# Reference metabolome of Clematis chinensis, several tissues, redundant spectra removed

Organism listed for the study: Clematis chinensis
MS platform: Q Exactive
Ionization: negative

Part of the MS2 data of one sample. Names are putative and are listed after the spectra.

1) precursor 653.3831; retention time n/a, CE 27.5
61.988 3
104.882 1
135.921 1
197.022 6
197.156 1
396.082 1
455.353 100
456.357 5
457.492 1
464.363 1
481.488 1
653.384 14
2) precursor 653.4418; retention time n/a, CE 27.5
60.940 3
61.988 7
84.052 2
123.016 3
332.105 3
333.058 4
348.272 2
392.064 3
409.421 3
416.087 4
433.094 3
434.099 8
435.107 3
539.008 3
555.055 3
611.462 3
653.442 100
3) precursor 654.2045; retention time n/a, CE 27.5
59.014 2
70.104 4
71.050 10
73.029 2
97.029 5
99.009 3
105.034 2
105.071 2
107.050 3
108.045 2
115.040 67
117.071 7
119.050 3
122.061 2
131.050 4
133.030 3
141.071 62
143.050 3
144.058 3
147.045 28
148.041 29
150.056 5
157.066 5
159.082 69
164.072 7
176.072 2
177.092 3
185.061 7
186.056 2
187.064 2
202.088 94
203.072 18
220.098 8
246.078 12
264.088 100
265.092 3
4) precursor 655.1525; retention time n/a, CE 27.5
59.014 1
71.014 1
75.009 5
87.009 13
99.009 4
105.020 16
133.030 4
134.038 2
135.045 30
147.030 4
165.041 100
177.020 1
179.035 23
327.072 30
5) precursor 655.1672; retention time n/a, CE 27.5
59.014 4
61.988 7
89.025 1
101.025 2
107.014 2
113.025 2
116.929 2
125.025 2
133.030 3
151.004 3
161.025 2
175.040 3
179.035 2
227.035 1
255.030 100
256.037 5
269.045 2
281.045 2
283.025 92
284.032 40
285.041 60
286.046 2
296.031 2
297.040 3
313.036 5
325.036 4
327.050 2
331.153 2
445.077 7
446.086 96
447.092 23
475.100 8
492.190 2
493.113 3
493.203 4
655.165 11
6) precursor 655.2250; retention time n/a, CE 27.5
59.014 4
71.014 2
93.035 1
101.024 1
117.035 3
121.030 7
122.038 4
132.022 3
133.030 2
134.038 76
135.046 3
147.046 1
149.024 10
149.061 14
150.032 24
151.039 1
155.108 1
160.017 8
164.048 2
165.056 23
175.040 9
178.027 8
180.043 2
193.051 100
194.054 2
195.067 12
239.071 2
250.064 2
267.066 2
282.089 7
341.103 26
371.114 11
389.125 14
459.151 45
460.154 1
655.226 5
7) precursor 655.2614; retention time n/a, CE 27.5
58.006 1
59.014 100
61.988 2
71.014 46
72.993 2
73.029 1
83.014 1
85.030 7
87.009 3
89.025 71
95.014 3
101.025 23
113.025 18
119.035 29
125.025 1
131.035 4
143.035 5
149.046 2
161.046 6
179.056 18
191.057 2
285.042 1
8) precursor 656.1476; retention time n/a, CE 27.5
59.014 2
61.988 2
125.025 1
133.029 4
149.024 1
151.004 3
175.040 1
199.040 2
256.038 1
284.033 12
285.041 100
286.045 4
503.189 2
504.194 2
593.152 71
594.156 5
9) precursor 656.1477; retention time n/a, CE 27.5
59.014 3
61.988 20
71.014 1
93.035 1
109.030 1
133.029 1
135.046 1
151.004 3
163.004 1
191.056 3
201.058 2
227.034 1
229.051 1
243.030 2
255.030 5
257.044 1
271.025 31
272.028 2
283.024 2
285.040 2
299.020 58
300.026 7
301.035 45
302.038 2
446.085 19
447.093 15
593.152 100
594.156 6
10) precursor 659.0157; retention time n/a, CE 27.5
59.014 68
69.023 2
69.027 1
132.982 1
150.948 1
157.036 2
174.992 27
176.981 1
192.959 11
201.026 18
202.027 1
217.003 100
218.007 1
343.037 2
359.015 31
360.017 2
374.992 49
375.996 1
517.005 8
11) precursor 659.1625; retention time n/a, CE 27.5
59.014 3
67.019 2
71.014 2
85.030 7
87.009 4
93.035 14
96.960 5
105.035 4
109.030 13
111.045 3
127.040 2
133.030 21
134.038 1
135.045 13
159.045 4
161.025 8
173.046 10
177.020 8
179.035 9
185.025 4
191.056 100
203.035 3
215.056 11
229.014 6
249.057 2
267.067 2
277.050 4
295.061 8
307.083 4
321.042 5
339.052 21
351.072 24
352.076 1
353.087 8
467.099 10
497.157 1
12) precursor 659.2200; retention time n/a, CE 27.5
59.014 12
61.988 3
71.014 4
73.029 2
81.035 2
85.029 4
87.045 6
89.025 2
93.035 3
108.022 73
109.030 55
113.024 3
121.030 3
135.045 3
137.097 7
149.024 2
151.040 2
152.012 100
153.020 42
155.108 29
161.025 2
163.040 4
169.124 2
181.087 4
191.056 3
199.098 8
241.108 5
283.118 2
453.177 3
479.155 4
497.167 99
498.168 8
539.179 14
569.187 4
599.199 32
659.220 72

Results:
1 (653.3831): Unassigned.
2 (653.4418): No annotation.
3 (654.2045): Best formula C29H37NO16 as [M-H]-; not identified further.
Fragment ions: 71.050 C4H7O- | 97.029 C5H5O2- | 115.040 C5H7O3- | 117.071 C9H9- | 141.071 C11H9- | 147.045 C9H7O2- | 148.041 C8H6NO2- | 150.056 C8H8NO2- | 157.066 C11H9O- | 159.082 C11H11O- | 164.072 C9H10NO2- | 185.061 C12H9O2- | 202.088 C12H12NO2- | 203.072 C12H11O3- | 220.098 C12H14NO3- | 246.078 C13H12NO4- | 264.088 C13H14NO5-
4 (655.1525): Tentative composition C28H31O18-.
Fragment ions: 75.009 C2H3O3- | 87.009 C3H3O3- | 99.009 C4H3O3- | 105.020 C3H5O4- | 135.045 C8H7O2- | 165.041 C5H9O6- | 179.035 C9H7O4- | 327.072 C14H15O9-
5 (655.1672): Likely formula C32H32O15 ([M-H]-, ion C32H31O15-).
Fragment ions: 59.014 C2H3O2- | 284.032 C15H8O6-• | 285.041 C15H9O6- | 313.036 C16H9O7- | 325.036 C17H9O7- | 445.077 C21H17O11- | 446.086 C21H18O11-• | 447.092 C21H19O11- | 655.165 C32H31O15- (precursor)
6 (655.2250): Likely formula C30H40O16 ([M-H]-, ion C30H39O16-). Estimated probability 0.98.
Ranked candidates for C30H40O16 [M-H]-: COc1cc(C(O)C(CO)Oc2ccc(C=CC(=O)OCC(O)C(O)COC3OC(CO)C(O)C(O)C3O)cc2OC)ccc1O (in silico) 0.12 | something else 0.88
Fragment ions: 121.030 C7H5O2- | 134.038 C8H6O2-• | 149.024 C8H5O3- | 149.061 C9H9O2- | 150.032 C8H6O3-• | 165.056 C9H9O3- | 175.040 C10H7O3- | 193.051 C10H9O4- | 195.067 C10H11O4- | 341.103 C19H17O6- | 371.114 C20H19O7- | 389.125 C20H21O8- | 459.151 C20H27O12- | 655.226 C30H39O16- (precursor)
7 (655.2614): The ion is C31H43O15-. Estimated probability 0.93.
Fragment ions: 59.014 C2H3O2- | 71.014 C3H3O2- | 85.030 C4H5O2- | 89.025 C3H5O3- | 101.025 C4H5O3- | 113.025 C5H5O3- | 119.035 C4H7O4- | 143.035 C6H7O4- | 161.046 C6H9O5- | 179.056 C6H11O6-
8 (656.1476): Unassigned.
9 (656.1477): No annotation.
10 (659.0157): No confident match or formula.
11 (659.1625): Likely formula C31H32O16 ([M-H]-, ion C31H31O16-). Class: Organooxygen compounds. Estimated probability 0.97.
Fragment ions: 85.030 C4H5O2- | 87.009 C3H3O3- | 93.035 C6H5O- | 109.030 C6H5O2- | 133.030 C8H5O2- | 135.045 C8H7O2- | 161.025 C9H5O3- | 173.046 C7H9O5- | 177.020 C9H5O4- | 179.035 C9H7O4- | 191.056 C7H11O6- | 215.056 C9H11O6- | 295.061 C17H11O5- | 307.083 C15H15O7- | 339.052 C18H11O7- | 351.072 C16H15O9- | 353.087 C16H17O9- | 467.099 C24H19O10-
12 (659.2200): Tentative composition C29H39O17-.
Fragment ions: 59.014 C2H3O2- | 71.014 C3H3O2- | 87.045 C4H7O2- | 108.022 C6H4O2-• | 109.030 C6H5O2- | 137.097 C9H13O- | 152.012 C7H4O4-• | 153.020 C7H5O4- | 155.108 C9H15O2- | 199.098 C10H15O4- | 241.108 C12H17O5- | 497.167 C23H29O12- | 539.179 C25H31O13- | 569.187 C26H33O14- (loss of C3H6O3) | 599.199 C27H35O15- (loss of C2H4O2) | 659.220 C29H39O17- (precursor)
